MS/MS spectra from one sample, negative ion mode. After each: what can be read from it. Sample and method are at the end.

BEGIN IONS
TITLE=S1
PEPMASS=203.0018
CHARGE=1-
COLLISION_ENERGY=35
123.045 100 C7H7O2- loss of SO3
79.957 33
80.965 6 HO3S- loss of C7H6O2
122.037 3
203.001 3 C7H7O5S- precursor
END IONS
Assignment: The ion is C7H7O5S-. Likely class: Organic sulfuric acids and derivatives. Eluted at 47 s.

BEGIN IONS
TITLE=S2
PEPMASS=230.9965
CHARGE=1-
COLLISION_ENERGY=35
151.039 100 C8H7O3- loss of SO3
123.045 32 C7H7O2- loss of CO4S
149.097 18
81.953 10
79.957 8
122.037 8
92.026 7
151.076 4
230.996 4 C8H7O6S- precursor
108.021 4
80.965 3
END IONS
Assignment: Likely formula C8H8O6S ([M-H]-, ion C8H7O6S-). Likely class: Organic sulfuric acids and derivatives. Eluted at 50 s.

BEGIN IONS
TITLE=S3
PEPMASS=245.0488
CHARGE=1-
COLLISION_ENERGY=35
165.091 100 C10H13O2- loss of SO3
80.965 66 HO3S- loss of C10H12O2
79.957 54
245.048 30 C10H13O5S- precursor
108.021 18 C6H4O2-•
164.084 13 C10H12O2-•
END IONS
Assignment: Likely formula C10H14O5S ([M-H]-, ion C10H13O5S-). Likely class: Organic sulfuric acids and derivatives. Eluted at 54 s.
Chance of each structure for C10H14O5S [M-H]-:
  (3-tert-butyl-4-hydroxyphenyl) hydrogen sulfate, CC(C)(C)c1cc(OS(=O)(=O)O)ccc1O: 29%
  (2-tert-butyl-4-hydroxyphenyl) hydrogen sulfate, CC(C)(C)c1cc(O)ccc1OS(=O)(=O)O (in silico): 6%
  something else: 65%

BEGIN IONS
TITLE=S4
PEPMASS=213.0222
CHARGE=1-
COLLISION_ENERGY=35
133.065 100 C9H9O- loss of SO3
79.957 28
213.022 5 C9H9O4S- precursor
132.057 4
80.965 2
END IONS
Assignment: Likely formula C9H10O4S ([M-H]-, ion C9H9O4S-). Likely class: Organic sulfuric acids and derivatives. Eluted at 49 s.
Chance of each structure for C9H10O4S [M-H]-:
  (4-prop-1-enylphenyl) hydrogen sulfate, CC=Cc1ccc(OS(=O)(=O)O)cc1 (in silico): 13%
  something else: 87%

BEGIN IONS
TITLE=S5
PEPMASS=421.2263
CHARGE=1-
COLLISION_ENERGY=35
80.965 100 HO3S-
187.006 11 C7H7O4S-
188.986 7 C6H5O5S-
421.226 7 C20H37O7S- precursor
96.960 6 HO4S-
188.010 6
109.029 3
107.050 3
79.957 3
END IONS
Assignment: Likely formula C20H38O7S ([M-H]-, ion C20H37O7S-). Likely class: Fatty Acyls. Eluted at 50 s.
Chance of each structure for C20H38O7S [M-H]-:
  Docusate, CCCCC(CC)COC(=O)CC(C(=O)OCC(CC)CCCC)S(=O)(=O)O: 30%
  1,4-dioctoxy-1,4-dioxobutane-2-sulfonic acid, CCCCCCCCOC(=O)CC(C(=O)OCCCCCCCC)S(=O)(=O)O: 13%
  CC(COC(=O)CC(C(=O)OCC(C)CC(C)(C)C)S(=O)(=O)O)CC(C)(C)C: 9%
  CCCC(C)C(CC)OC(=O)CC(C(=O)OC(CC)C(C)CCC)S(=O)(=O)O: 8%
  1,4-bis(3,4-dimethylhexoxy)-1,4-dioxobutane-2-sulfonic acid, CCC(C)C(C)CCOC(=O)CC(C(=O)OCCC(C)C(C)CC)S(=O)(=O)O: 4%
  something else: 36%

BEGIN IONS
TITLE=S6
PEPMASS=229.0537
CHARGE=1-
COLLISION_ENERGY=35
149.097 100 C10H13O- loss of SO3
79.957 47
229.054 10 C10H13O4S- precursor
149.061 4
END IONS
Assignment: Likely formula C10H14O4S ([M-H]-, ion C10H13O4S-). Likely class: Organic sulfuric acids and derivatives. Eluted at 47 s.
Chance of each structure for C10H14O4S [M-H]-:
  thymol sulfate, Cc1ccc(C(C)C)c(OS(=O)(=O)O)c1: 10%
  (2-methyl-5-propan-2-ylphenyl) hydrogen sulfate, Cc1ccc(C(C)C)cc1OS(=O)(=O)O: 9%
  something else: 81%

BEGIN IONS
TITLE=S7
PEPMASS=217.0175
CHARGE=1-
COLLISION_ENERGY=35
122.037 100 C7H6O2-•
79.957 84
137.060 41 C8H9O2- loss of SO3
217.017 7 C8H9O5S- precursor
80.965 4
END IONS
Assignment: Likely formula C8H10O5S ([M-H]-, ion C8H9O5S-). Likely class: Organic sulfuric acids and derivatives. Eluted at 53 s.
Chance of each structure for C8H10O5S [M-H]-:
  2-methoxy-4-methylphenol sulfate, COc1cc(C)ccc1OS(=O)(=O)O: 35%
  something else: 65%

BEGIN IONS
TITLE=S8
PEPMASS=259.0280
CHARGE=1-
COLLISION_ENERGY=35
164.047 100 C9H8O3-•
79.957 59
179.071 50 C10H11O3- loss of SO3
80.965 12 HO3S- loss of C10H10O3
259.027 6 C10H11O6S- precursor
59.013 4
116.928 3
179.035 3
99.925 3
113.941 2
163.039 2
END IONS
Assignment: Likely formula C10H12O6S ([M-H]-, ion C10H11O6S-). Likely class: Organic sulfuric acids and derivatives. Eluted at 46 s.
Chance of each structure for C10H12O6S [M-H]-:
  C=CCc1cc(OC)c(O)c(OS(=O)(=O)O)c1 (in silico): 6%
  C=C(C)c1cc(OS(=O)(=O)O)c(OC)cc1O: 4%
  something else: 90%

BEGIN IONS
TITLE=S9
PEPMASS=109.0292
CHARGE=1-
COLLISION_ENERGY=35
109.029 100 C6H5O2- precursor
91.018 9
65.003 4 C4HO- loss of C2H4O
81.034 4 C5H5O- loss of CO
41.003 1 C2HO- loss of C4H4O
65.039 1 C5H5- loss of CO2
63.024 1 C5H3- loss of CH2O2
80.026 1
END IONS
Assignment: The ion is C6H5O2-. Likely class: Phenols. Eluted at 49 s.

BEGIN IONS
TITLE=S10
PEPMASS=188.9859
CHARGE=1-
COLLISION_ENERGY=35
109.029 100 C6H5O2- loss of SO3
79.957 13
188.986 3 C6H5O5S- precursor
END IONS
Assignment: Likely formula C6H6O5S ([M-H]-, ion C6H5O5S-). Eluted at 48 s.
Chance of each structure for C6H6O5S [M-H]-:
  Pyrocatechol sulfate, O=S(=O)(O)Oc1ccccc1O: 17%
  Quinol sulfate, O=S(=O)(O)Oc1ccc(O)cc1: 5%
  something else: 78%

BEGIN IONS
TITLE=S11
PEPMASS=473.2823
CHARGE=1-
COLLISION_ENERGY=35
473.281 100 C28H42O4P- precursor
205.159 26 C14H21O-
457.250 2 C27H38O4P- loss of CH4
267.115 2 C14H20O3P-
187.006 2
458.258 1
78.959 1
203.001 1
END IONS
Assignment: Likely formula C28H43O4P ([M-H]-, ion C28H42O4P-). Eluted at 50 s.
Chance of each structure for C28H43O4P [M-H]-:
  bis(2,4-ditert-butylphenyl) hydrogen phosphate, CC(C)(C)c1ccc(OP(=O)(O)Oc2ccc(C(C)(C)C)cc2C(C)(C)C)c(C(C)(C)C)c1: 44%
  bis(3,5-ditert-butyl-4-hydroxyphenyl)phosphinic acid, CC(C)(C)c1cc(P(=O)(O)c2cc(C(C)(C)C)c(O)c(C(C)(C)C)c2)cc(C(C)(C)C)c1O: 11%
  bis(3,5-ditert-butylphenyl) hydrogen phosphate, CC(C)(C)c1cc(OP(=O)(O)Oc2cc(C(C)(C)C)cc(C(C)(C)C)c2)cc(C(C)(C)C)c1: 4%
  something else: 41%

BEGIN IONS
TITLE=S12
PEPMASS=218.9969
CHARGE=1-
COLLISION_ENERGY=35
124.016 100 C6H4O3-•
139.039 67 C7H7O3- loss of SO3
79.957 46
80.965 5 HO3S- loss of C7H6O3
218.996 4 C7H7O6S- precursor
END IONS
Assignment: Likely formula C7H8O6S ([M-H]-, ion C7H7O6S-). Likely class: Organic sulfuric acids and derivatives. Eluted at 47 s.
Chance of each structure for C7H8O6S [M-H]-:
  (4-hydroxy-2-methoxyphenyl) hydrogen sulfate, COc1cc(O)ccc1OS(=O)(=O)O: 16%
  COc1cc(OS(=O)(=O)O)ccc1O (in silico): 7%
  2-methylpyrogallol sulfate, COc1c(O)cccc1OS(=O)(=O)O: 6%
  something else: 71%

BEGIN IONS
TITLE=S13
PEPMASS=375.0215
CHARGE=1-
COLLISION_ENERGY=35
187.006 100 C7H7O4S- loss of C7H8O4S
107.050 53 C7H7O-
79.957 13
80.965 3
END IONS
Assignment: The ion is C14H15O8S2-. Likely class: Organic sulfuric acids and derivatives. Eluted at 52 s.

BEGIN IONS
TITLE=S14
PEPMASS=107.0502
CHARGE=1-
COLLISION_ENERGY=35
107.050 100 C7H7O- precursor
92.026 4 C6H4O-•
95.050 3
77.039 1 C6H5- loss of CH2O
79.055 1 C6H7- loss of CO
105.034 1
END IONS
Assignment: The ion is C7H7O-. Likely class: Phenols. Possibly formed in the source. Eluted at 51 s.

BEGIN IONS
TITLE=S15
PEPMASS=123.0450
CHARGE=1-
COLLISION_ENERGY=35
123.045 100 C7H7O2- precursor
108.021 13 C6H4O2-•
105.034 5 C7H5O- loss of H2O
79.957 4
95.050 2 C6H7O- loss of CO
80.026 2 C5H4O-•
41.003 1 C2HO- loss of C5H6O
65.003 1 C4HO- loss of C3H6O
95.013 1 C5H3O2- loss of C2H4
77.039 1 C6H5- loss of CH2O2
79.055 1 C6H7- loss of CO2
121.029 1
94.981 1
81.046 1
59.014 1 C2H3O2- loss of C5H4
END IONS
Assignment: The ion is C7H7O2-. Likely class: Phenols. Eluted at 48 s.

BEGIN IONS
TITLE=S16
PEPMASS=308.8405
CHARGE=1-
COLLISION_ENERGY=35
78.918 100 Br-
152.084 35
209.154 18
96.960 12
156.929 9 C5H2BrO- loss of C2HBrO3
184.923 8
151.039 7
264.850 6 C6H3Br2O2- loss of CO2
79.957 5
147.081 5
80.916 5
59.013 4
162.104 4
99.008 4
229.051 3
308.839 3 C7H3Br2O4- precursor
179.107 3
265.180 3
101.060 3
228.074 2
227.070 2
161.097 2
END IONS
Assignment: Likely formula C7H4Br2O4 ([M-H]-, ion C7H3Br2O4-). Likely class: Benzene and substituted derivatives. Eluted at 47 s.

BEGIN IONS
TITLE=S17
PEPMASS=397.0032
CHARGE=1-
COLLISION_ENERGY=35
187.006 100 C7H7O4S-
107.050 34 C7H7O-
79.957 10
80.965 3
END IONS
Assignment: The ion is C14H14NaO8S2-. Another ion of the same compound would help confirm this. Eluted at 51 s.

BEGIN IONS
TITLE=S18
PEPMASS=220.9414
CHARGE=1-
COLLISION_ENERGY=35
176.951 100 C6H3Cl2O2- loss of CO2
95.014 98 C5H3O2- loss of C2Cl2O2
112.980 72 C5H2ClO- loss of C2HClO3
140.975 27
220.941 18 C7H3Cl2O4- precursor
124.016 16
77.003 13
59.014 12
78.919 10
139.040 9
51.024 9 C4H3- loss of C3Cl2O4
73.029 7
148.053 6
130.990 6
205.123 6
178.983 5
68.998 5 C3HO2- loss of C4H2Cl2O2
61.988 5
81.953 5
164.084 4
49.008 4
126.021 4
141.019 4
79.957 3
202.930 3
201.796 3
54.035 2
66.999 2
70.978 2
51.006 2
59.028 2
164.946 2
END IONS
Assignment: Likely formula C7H4Cl2O4 ([M-H]-, ion C7H3Cl2O4-). Likely class: Benzene and substituted derivatives. Eluted at 46 s.
Chance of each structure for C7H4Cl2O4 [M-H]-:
  3,5-dichloro-2,6-dihydroxybenzoic acid, O=C(O)c1c(O)c(Cl)cc(Cl)c1O: 20%
  3,5-dichloro-2,4-dihydroxybenzoic acid, O=C(O)c1cc(Cl)c(O)c(Cl)c1O: 7%
  3,4-dichloro-2,5-dihydroxybenzoic acid, O=C(O)c1cc(O)c(Cl)c(Cl)c1O: 4%
  something else: 69%

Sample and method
Sample origin: Homo sapiens
Instrument: Thermo Orbitrap Fusion Lumos Tribrid
Sample: clinical group: leukemia, long-term responder to CD19 CAR T therapy; method: HILIC negative; treatment: CD19 CAR T cell therapy; time: day 28 after CAR T infusion; material: bone marrow serum; sample source: Bone marrow serum
Study: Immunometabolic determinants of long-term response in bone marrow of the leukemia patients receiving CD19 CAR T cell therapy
